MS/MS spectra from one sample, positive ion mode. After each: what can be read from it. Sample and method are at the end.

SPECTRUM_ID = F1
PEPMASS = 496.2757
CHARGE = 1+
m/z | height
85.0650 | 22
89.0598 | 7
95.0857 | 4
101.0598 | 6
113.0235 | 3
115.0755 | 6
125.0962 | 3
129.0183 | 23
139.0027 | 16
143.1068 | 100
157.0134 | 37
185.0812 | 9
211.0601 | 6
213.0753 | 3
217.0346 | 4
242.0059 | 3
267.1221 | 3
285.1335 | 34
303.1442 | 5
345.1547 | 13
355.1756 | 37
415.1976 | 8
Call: Ion C22H42NO11+, likely [M+NH4]+ of C22H38O11; structure open. Class: Carboxylic acids and derivatives. It comes off at 9.5 min.

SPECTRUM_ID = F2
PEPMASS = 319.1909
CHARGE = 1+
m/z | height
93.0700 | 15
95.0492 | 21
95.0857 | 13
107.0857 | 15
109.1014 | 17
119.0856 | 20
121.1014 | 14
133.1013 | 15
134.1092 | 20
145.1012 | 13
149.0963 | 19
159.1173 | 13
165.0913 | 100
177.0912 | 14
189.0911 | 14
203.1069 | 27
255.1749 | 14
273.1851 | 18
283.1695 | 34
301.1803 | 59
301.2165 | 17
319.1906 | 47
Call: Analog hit: 3,8,12,16-tetramethyl-7,18-dioxatricyclo[13.3.0.06,8]octadeca-2,11,15-trien-17-one | CC1=CCCC2(C)OC2CCC(C)=CC2OC(=O)C(C)=C2CC1 | [M+H]+ | delta +1.9793 | +O -CH2. 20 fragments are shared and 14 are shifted. Formula C19H26O4, [M+H]+. The link is tentative. It comes off at 8.9 min.

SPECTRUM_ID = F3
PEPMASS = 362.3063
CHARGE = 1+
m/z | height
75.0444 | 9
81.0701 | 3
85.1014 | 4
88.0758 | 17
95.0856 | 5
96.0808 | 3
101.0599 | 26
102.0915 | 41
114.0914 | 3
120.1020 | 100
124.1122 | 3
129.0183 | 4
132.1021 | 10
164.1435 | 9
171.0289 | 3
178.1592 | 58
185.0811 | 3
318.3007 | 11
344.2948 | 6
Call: Precursor ion composition C23H40NO2+; no structure assigned. It comes off at 9.4 min.

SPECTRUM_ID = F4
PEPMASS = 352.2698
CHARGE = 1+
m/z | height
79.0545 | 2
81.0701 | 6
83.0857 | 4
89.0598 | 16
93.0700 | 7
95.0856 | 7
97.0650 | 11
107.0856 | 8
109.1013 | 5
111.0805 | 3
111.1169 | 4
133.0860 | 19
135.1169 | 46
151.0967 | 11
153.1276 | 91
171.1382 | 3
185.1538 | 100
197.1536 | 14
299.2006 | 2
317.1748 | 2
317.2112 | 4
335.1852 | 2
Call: Ion formula C17H38NO6+; adduct and structure open. Class: Fatty Acyls. It comes off at 9.5 min.

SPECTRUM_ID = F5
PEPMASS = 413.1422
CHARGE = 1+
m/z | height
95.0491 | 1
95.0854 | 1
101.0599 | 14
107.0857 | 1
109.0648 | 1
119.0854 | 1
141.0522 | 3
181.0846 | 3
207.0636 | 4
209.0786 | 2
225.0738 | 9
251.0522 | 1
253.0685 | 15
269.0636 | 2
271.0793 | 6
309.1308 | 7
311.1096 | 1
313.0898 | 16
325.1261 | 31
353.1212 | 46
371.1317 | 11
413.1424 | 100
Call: Ion C17H26NaO10+, likely [M+Na]+ of C17H26O10; structure open. Class: Carboxylic acids and derivatives. It comes off at 8.4 min.

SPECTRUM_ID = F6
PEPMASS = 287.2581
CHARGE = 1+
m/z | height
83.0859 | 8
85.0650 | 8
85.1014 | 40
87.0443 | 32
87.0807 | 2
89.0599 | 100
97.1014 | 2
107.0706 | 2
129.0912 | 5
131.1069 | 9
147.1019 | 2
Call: Ion C17H35O3+, likely [M+H]+ of C17H34O3; structure open. It comes off at 10.7 min.
Ranked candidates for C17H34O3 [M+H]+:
  1-[2-(2-prop-2-enoxyethoxy)ethoxy]decane, C=CCOCCOCCOCCCCCCCCCC 44%
  other 56%

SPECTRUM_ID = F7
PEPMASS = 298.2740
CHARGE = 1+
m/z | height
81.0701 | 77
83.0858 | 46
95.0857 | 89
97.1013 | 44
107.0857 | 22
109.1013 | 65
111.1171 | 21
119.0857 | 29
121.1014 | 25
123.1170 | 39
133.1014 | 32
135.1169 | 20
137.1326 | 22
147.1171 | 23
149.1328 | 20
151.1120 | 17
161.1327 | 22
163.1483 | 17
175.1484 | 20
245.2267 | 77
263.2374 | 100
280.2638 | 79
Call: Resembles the [M+H]+ spectrum of FA 18:2 (m/z 281.2475); the precursor differs by +H3N. (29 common, 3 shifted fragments) Ion formula C18H36NO2+. Probably ammonia added, most simply the ammonium adduct of the same compound; the site is not known. Treat the relationship as a lead only. It comes off at 10.6 min.

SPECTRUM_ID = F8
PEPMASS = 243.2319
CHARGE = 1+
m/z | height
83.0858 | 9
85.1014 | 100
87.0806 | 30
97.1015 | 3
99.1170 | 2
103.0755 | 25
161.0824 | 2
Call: Ion formula C15H31O2+; adduct and structure open. It comes off at 10.7 min.

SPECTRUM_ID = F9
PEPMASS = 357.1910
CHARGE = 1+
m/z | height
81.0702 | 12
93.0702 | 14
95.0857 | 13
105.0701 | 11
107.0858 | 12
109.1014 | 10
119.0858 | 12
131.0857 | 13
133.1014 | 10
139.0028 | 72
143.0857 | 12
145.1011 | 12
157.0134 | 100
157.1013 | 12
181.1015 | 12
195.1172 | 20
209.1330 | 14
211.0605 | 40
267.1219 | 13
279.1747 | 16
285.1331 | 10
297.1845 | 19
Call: Ion formula C18H29O7+; adduct and structure open. It comes off at 8.6 min.

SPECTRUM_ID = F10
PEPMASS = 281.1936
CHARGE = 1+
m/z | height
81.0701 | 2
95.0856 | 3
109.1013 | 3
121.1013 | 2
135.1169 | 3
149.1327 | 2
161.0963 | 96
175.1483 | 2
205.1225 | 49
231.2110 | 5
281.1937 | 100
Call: No confident match or formula. It comes off at 10.2 min.

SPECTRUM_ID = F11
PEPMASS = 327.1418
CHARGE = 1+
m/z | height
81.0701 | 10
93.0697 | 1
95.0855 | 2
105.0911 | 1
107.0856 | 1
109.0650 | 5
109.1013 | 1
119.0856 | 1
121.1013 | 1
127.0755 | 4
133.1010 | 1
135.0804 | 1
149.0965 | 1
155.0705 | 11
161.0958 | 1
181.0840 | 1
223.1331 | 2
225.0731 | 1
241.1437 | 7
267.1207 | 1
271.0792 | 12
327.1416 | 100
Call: Ion C14H24NaO7+, likely [M+Na]+ of C14H24O7; structure open. Class: Carboxylic acids and derivatives. This ion alone may not settle the call. It comes off at 8.6 min.

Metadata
Source given for the study: environmental samples
Acquired on: Q Exactive
Study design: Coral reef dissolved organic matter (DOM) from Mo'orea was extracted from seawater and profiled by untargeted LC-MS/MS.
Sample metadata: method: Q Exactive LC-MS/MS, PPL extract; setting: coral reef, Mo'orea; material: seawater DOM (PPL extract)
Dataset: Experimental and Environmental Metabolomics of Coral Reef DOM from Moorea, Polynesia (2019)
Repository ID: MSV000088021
